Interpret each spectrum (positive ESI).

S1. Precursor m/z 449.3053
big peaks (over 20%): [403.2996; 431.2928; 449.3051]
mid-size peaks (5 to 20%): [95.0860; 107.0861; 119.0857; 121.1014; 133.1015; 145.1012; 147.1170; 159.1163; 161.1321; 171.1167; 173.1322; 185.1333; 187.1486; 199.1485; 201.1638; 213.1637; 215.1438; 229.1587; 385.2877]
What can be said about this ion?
Ion formula C30H41O3+; adduct and structure open. Estimated probability 1.00. RT = 410 s

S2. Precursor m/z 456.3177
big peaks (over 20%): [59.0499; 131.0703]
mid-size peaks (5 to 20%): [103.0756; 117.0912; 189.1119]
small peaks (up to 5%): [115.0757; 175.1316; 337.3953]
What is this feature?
Ion C21H46NO9+, likely [M+NH4]+ of C21H42O9; structure open. Class: Organooxygen compounds. Estimated probability 0.99. RT = 379 s.
Ranked candidates for C21H42O9 [M+NH4]+: CC(O)COC(C)COC(C)COC(C)COC(C)COC(C)COC(C)C(=O)O (in silico), p=15%; CC(O)COC(C)COC(C)COC(C)COC(C)COC(C)COCCC(=O)O, p=5%; something else, p=80%

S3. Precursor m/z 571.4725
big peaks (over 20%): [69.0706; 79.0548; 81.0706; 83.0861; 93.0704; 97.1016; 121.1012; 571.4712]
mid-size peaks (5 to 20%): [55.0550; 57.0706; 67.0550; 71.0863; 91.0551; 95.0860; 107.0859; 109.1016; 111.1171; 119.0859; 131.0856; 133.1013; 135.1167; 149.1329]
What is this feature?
Ion formula C37H63O4+; adduct and structure open. Class: Glycerolipids. Estimated probability 0.99. RT = 424 s

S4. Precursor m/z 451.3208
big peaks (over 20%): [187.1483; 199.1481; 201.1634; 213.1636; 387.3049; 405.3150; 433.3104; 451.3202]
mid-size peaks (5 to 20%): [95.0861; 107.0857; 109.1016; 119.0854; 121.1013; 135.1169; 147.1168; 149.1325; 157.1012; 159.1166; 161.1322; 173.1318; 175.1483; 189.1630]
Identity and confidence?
Ion formula C30H43O3+; adduct and structure open. Class: Prenol lipids. Estimated probability 1.00. RT = 428 s

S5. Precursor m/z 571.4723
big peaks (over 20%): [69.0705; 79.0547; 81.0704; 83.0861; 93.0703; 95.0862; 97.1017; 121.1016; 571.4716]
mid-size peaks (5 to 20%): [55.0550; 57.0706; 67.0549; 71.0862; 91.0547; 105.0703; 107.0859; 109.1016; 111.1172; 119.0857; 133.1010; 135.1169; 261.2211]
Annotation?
Ion formula C37H63O4+; adduct and structure open. Class: Glycerolipids. Estimated probability 0.99. RT = 428 s

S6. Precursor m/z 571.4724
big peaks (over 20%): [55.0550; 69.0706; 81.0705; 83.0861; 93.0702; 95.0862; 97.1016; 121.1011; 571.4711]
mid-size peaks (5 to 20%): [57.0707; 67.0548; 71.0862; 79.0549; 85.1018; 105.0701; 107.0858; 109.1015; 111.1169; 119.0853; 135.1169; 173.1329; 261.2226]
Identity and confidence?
Ion formula C37H63O4+; adduct and structure open. Class: Glycerolipids. Estimated probability 0.99. RT = 427 s

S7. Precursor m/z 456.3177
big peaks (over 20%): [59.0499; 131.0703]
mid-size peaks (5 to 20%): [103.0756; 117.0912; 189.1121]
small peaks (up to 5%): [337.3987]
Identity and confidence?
Ion C21H46NO9+, likely [M+NH4]+ of C21H42O9; structure open. Class: Organooxygen compounds. Estimated probability 0.99. RT = 380 s.
Ranked candidates for C21H42O9 [M+NH4]+: CC(O)COC(C)COC(C)COC(C)COC(C)COC(C)COC(C)C(=O)O (in silico), p=15%; CC(O)COC(C)COC(C)COC(C)COC(C)COC(C)COCCC(=O)O, p=5%; something else, p=80%

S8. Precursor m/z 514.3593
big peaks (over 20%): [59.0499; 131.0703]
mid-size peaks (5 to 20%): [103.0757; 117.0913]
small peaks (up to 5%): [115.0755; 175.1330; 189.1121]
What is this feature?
Ion C24H52NO10+, likely [M+NH4]+ of C24H48O10; structure open. Estimated probability 0.98. RT = 406 s.
Ranked candidates for C24H48O10 [M+NH4]+: CC(O)COC(C)COC(C)COC(C)COC(C)COC(C)COC(C)COC(C)C(=O)O (in silico), p=16%; CC(O)COC(C)COC(C)COC(C)C(=O)OC(C)COC(C)COC(C)COC(C)CO, p=8%; CC(O)COC(C)COC(C)COC(C)COC(C)COC(C)COC(C)COCCC(=O)O, p=4%; something else, p=72%

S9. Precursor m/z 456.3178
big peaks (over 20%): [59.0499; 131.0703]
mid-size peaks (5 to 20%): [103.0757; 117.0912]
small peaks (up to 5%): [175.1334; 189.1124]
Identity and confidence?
Ion C21H46NO9+, likely [M+NH4]+ of C21H42O9; structure open. Class: Organooxygen compounds. Estimated probability 0.99. RT = 378 s.
Ranked candidates for C21H42O9 [M+NH4]+: CC(O)COC(C)COC(C)COC(C)COC(C)COC(C)COC(C)C(=O)O (in silico), p=15%; CC(O)COC(C)COC(C)COC(C)COC(C)COC(C)COCCC(=O)O, p=5%; something else, p=80%

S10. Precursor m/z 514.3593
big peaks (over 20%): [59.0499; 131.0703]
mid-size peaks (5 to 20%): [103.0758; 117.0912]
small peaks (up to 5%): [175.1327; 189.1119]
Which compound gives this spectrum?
Ion C24H52NO10+, likely [M+NH4]+ of C24H48O10; structure open. Estimated probability 0.98. RT = 405 s.
Ranked candidates for C24H48O10 [M+NH4]+: CC(O)COC(C)COC(C)COC(C)COC(C)COC(C)COC(C)COC(C)C(=O)O (in silico), p=16%; CC(O)COC(C)COC(C)COC(C)C(=O)OC(C)COC(C)COC(C)COC(C)CO, p=8%; CC(O)COC(C)COC(C)COC(C)COC(C)COC(C)COC(C)COCCC(=O)O, p=4%; something else, p=72%

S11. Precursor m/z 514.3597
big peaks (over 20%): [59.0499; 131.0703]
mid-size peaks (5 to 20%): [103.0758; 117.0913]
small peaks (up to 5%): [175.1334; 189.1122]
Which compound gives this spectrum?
Ion C24H52NO10+, likely [M+NH4]+ of C24H48O10; structure open. Estimated probability 0.98. RT = 400 s.
Ranked candidates for C24H48O10 [M+NH4]+: CC(O)COC(C)COC(C)COC(C)COC(C)COC(C)COC(C)COC(C)C(=O)O (in silico), p=16%; CC(O)COC(C)COC(C)COC(C)C(=O)OC(C)COC(C)COC(C)COC(C)CO, p=8%; CC(O)COC(C)COC(C)COC(C)COC(C)COC(C)COC(C)COCCC(=O)O, p=4%; something else, p=72%

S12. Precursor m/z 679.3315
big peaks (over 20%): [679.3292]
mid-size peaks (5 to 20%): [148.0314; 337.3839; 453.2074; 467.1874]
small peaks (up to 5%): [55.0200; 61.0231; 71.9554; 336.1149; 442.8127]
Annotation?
Unassigned. RT = 377 s

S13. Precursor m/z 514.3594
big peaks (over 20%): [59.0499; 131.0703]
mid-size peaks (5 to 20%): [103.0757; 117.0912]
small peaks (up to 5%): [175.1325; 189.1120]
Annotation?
Ion C24H52NO10+, likely [M+NH4]+ of C24H48O10; structure open. Estimated probability 0.98. RT = 404 s.
Ranked candidates for C24H48O10 [M+NH4]+: CC(O)COC(C)COC(C)COC(C)COC(C)COC(C)COC(C)COC(C)C(=O)O (in silico), p=16%; CC(O)COC(C)COC(C)COC(C)C(=O)OC(C)COC(C)COC(C)COC(C)CO, p=8%; CC(O)COC(C)COC(C)COC(C)COC(C)COC(C)COC(C)COCCC(=O)O, p=4%; something else, p=72%

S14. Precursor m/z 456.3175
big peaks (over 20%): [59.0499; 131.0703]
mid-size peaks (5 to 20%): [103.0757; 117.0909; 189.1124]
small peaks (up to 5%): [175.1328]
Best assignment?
Ion C21H46NO9+, likely [M+NH4]+ of C21H42O9; structure open. Class: Organooxygen compounds. Estimated probability 0.99. RT = 376 s.
Ranked candidates for C21H42O9 [M+NH4]+: CC(O)COC(C)COC(C)COC(C)COC(C)COC(C)COC(C)C(=O)O (in silico), p=15%; CC(O)COC(C)COC(C)COC(C)COC(C)COC(C)COCCC(=O)O, p=5%; something else, p=80%

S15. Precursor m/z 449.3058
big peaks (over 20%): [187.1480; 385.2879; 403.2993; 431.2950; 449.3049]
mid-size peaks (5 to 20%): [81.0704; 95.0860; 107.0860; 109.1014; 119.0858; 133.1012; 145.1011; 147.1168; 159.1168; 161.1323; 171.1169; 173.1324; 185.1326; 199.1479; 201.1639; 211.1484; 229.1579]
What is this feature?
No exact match. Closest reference: Dysolenticin B, CC(C)=CC1C=C(C2CCC3(C)C4=CCC5C(C)(C)C(=O)CCC5(C)C4CCC23C)C(=O)O1 ([M+H]+ 451.3207), shifted by -2.0157 (-H2). Ion C30H41O3+, neutral C30H40O3. Suggests two fewer hydrogens (one more ring or double bond). The link is tentative. RT = 408 s

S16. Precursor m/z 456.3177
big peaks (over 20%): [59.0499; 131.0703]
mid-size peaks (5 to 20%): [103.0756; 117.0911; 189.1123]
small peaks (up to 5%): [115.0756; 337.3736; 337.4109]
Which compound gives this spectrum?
Ion C21H46NO9+, likely [M+NH4]+ of C21H42O9; structure open. Class: Organooxygen compounds. Estimated probability 0.99. RT = 380 s.
Ranked candidates for C21H42O9 [M+NH4]+: CC(O)COC(C)COC(C)COC(C)COC(C)COC(C)COC(C)C(=O)O (in silico), p=15%; CC(O)COC(C)COC(C)COC(C)COC(C)COC(C)COCCC(=O)O, p=5%; something else, p=80%

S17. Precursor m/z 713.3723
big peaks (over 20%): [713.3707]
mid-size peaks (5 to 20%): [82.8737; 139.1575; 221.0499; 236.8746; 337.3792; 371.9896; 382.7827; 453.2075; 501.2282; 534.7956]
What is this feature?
Unknown. RT = 410 s

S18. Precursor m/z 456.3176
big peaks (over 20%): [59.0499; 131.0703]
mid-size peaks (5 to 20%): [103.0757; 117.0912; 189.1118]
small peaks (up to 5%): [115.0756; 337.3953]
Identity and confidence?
Ion C21H46NO9+, likely [M+NH4]+ of C21H42O9; structure open. Class: Organooxygen compounds. Estimated probability 0.99. RT = 377 s.
Ranked candidates for C21H42O9 [M+NH4]+: CC(O)COC(C)COC(C)COC(C)COC(C)COC(C)COC(C)C(=O)O (in silico), p=15%; CC(O)COC(C)COC(C)COC(C)COC(C)COC(C)COCCC(=O)O, p=5%; something else, p=80%

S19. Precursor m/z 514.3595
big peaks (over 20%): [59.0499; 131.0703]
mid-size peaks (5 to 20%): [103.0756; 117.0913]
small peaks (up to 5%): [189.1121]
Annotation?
Ion C24H52NO10+, likely [M+NH4]+ of C24H48O10; structure open. Estimated probability 0.98. RT = 402 s.
Ranked candidates for C24H48O10 [M+NH4]+: CC(O)COC(C)COC(C)COC(C)COC(C)COC(C)COC(C)COC(C)C(=O)O (in silico), p=16%; CC(O)COC(C)COC(C)COC(C)C(=O)OC(C)COC(C)COC(C)COC(C)CO, p=8%; CC(O)COC(C)COC(C)COC(C)COC(C)COC(C)COC(C)COCCC(=O)O, p=4%; something else, p=72%

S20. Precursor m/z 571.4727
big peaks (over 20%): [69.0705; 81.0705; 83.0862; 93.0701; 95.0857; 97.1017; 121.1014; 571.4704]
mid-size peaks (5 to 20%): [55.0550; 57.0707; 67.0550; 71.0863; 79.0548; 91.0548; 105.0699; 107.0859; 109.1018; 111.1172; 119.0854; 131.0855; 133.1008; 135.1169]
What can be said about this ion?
Ion formula C37H63O4+; adduct and structure open. Class: Glycerolipids. Estimated probability 0.99. RT = 423 s

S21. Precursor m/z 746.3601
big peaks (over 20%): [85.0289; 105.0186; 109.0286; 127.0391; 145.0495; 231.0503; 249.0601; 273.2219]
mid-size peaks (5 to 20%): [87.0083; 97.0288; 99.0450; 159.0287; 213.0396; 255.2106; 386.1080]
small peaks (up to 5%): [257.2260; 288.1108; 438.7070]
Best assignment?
Ion C35H56NO16+, likely [M+NH4]+ of C35H52O16; structure open. Class: Prenol lipids. Estimated probability 0.99. RT = 398 s.
Ranked candidates for C35H52O16 [M+NH4]+: C=C1CC23CCC4C(C)(C(=O)OC5OC(COC(=O)CC(=O)O)C(O)C(O)C5O)CCCC4(C)C2CCC1(OC1OC(CO)C(O)C(O)C1O)C3, p=44%; something else, p=56%

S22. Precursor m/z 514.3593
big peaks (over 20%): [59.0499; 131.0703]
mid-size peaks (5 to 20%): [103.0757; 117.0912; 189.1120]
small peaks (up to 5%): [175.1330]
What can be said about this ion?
Ion C24H52NO10+, likely [M+NH4]+ of C24H48O10; structure open. Estimated probability 0.98. RT = 403 s.
Ranked candidates for C24H48O10 [M+NH4]+: CC(O)COC(C)COC(C)COC(C)COC(C)COC(C)COC(C)COC(C)C(=O)O (in silico), p=16%; CC(O)COC(C)COC(C)COC(C)C(=O)OC(C)COC(C)COC(C)COC(C)CO, p=8%; CC(O)COC(C)COC(C)COC(C)COC(C)COC(C)COC(C)COCCC(=O)O, p=4%; something else, p=72%

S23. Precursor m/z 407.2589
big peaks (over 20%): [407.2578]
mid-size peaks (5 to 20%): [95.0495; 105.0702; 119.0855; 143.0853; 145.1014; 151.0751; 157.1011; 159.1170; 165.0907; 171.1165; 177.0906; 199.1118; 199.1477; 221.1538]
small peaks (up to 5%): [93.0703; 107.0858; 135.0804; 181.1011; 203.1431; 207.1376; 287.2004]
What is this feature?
Best ion formula, uncertain: C27H35O3+. Estimated probability 0.84. RT = 394 s

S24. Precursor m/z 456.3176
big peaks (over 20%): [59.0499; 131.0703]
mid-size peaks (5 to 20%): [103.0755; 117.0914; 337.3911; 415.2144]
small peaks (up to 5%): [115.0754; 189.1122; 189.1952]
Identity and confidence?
Ion C21H46NO9+, likely [M+NH4]+ of C21H42O9; structure open. Class: Organooxygen compounds. Estimated probability 0.99. RT = 381 s.
Ranked candidates for C21H42O9 [M+NH4]+: CC(O)COC(C)COC(C)COC(C)COC(C)COC(C)COC(C)C(=O)O (in silico), p=15%; CC(O)COC(C)COC(C)COC(C)COC(C)COC(C)COCCC(=O)O, p=5%; something else, p=80%

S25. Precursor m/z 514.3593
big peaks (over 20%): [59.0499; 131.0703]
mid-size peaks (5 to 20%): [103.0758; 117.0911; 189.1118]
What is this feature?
Ion C24H52NO10+, likely [M+NH4]+ of C24H48O10; structure open. Estimated probability 0.98. RT = 407 s.
Ranked candidates for C24H48O10 [M+NH4]+: CC(O)COC(C)COC(C)COC(C)COC(C)COC(C)COC(C)COC(C)C(=O)O (in silico), p=16%; CC(O)COC(C)COC(C)COC(C)C(=O)OC(C)COC(C)COC(C)COC(C)CO, p=8%; CC(O)COC(C)COC(C)COC(C)COC(C)COC(C)COC(C)COCCC(=O)O, p=4%; something else, p=72%

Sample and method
Source: Pentas
Acquired on: Orbitrap Fusion
Material: leaf
Setting: botanical garden, adult live plants
Title: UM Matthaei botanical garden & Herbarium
